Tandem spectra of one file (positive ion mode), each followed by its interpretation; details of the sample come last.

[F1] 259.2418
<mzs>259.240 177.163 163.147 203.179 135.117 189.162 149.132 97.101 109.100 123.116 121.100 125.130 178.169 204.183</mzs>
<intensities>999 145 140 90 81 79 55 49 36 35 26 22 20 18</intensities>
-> Composition C19H31+; not identified further. (p = 0.99). tR 7.3 min.

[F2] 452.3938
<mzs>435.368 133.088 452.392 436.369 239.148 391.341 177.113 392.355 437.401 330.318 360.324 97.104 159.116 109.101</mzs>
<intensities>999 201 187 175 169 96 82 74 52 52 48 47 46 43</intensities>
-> Likely formula C24H50O6 ([M+NH4]+, ion C24H54NO6+). Likely class: Organooxygen compounds. (p = 0.94). tR 7.4 min.
Possible structures for C24H50O6 [M+NH4]+ (probability): CCCCCCCCCCCCCCOCCOCCOCCOCCOCCO (0.52); something else (0.48)

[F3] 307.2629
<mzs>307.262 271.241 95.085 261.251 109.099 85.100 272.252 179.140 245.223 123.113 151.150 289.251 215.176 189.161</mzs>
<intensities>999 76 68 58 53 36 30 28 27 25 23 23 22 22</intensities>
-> Composition C20H35O2+; not identified further. (p = 1.00). tR 7.7 min.

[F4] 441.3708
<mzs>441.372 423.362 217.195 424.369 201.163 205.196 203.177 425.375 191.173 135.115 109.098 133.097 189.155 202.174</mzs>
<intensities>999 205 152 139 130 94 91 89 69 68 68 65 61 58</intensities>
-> Composition C30H49O2+; not identified further. (p = 0.98). tR 7.8 min.

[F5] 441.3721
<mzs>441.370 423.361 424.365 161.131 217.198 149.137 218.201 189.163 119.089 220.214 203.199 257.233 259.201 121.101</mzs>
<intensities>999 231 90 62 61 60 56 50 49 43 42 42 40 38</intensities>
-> Composition C30H49O2+; not identified further. (p = 0.90). tR 7.9 min.
Possible structures (probability): soyasapogenol B, CC1(C)CC(O)C2(C)CCC3(C)C(=CCC4C5(C)CCC(O)C(C)(CO)C5CCC43C)C2C1 as [M+H-H2O]+ (0.06); Soyaspongenol C, CC1(C)C=CC2(C)CCC3(C)C(=CCC4C5(C)CCC(O)C(C)(CO)C5CCC43C)C2C1 as [M+H]+ (0.04); CC(=O)C=CCCC(C)C1CCC2(C)C3CCC4C(C)(C)C(O)CCC45CC35CCC12C as [M+H]+ (0.03); something else (0.87)

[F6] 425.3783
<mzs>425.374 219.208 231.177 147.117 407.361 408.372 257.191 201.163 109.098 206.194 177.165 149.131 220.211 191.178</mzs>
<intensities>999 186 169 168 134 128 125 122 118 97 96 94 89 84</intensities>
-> Composition C30H49O+; not identified further. (p = 0.96). tR 8.1 min.
Possible structures (probability): Lupenone, C=C(C)C1CCC2(C)CCC3(C)C(CCC4C5(C)CCC(=O)C(C)(C)C5CCC43C)C12 as [M+H]+ (0.08); Dipterocarpol, CC(C)=CCCC(C)(O)C1CCC2(C)C1CCC1C3(C)CCC(=O)C(C)(C)C3CCC12C as [M+H-H2O]+ (0.04); something else (0.88)

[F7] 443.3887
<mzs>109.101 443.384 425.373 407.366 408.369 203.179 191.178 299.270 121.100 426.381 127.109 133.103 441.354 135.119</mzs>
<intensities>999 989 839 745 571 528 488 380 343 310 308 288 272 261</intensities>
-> Composition C30H51O2+; not identified further. Likely class: Prenol lipids. (p = 1.00). tR 8.1 min.

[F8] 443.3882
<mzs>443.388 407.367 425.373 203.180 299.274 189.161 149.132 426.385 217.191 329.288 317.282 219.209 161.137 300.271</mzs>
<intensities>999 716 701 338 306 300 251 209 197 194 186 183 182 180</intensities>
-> Composition C30H51O2+; not identified further. (p = 1.00). tR 8.2 min.

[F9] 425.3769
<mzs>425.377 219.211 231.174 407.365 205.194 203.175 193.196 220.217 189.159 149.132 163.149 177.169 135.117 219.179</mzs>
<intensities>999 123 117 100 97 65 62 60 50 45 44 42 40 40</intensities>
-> Composition C30H49O+; not identified further. (p = 0.99). tR 8.2 min.
Possible structures (probability): Uvaol, CC1CCC2(CO)CCC3(C)C(=CCC4C5(C)CCC(O)C(C)(C)C5CCC43C)C2C1C as [M+H-H2O]+ (0.06); CC1(C)CCC2(C)CCC3(C)C(=CCC4C5(C)C(O)C=CC(C)(C)C5CCC43C)C2C1 as [M+H]+ (0.05); C=C(C)C1CCCC2=CCC3(C)C(CCC4C5(C)CCC(O)C(C)(C)C5CCC43C)C21 as [M+H]+ (0.04); something else (0.85)

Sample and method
Species: Homo sapiens
Mass spectrometer: maXis
Preparation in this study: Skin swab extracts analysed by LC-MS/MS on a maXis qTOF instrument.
Material: skin swab extract
Project: skin swabs
Tags: skin swabs, lesions
Accession: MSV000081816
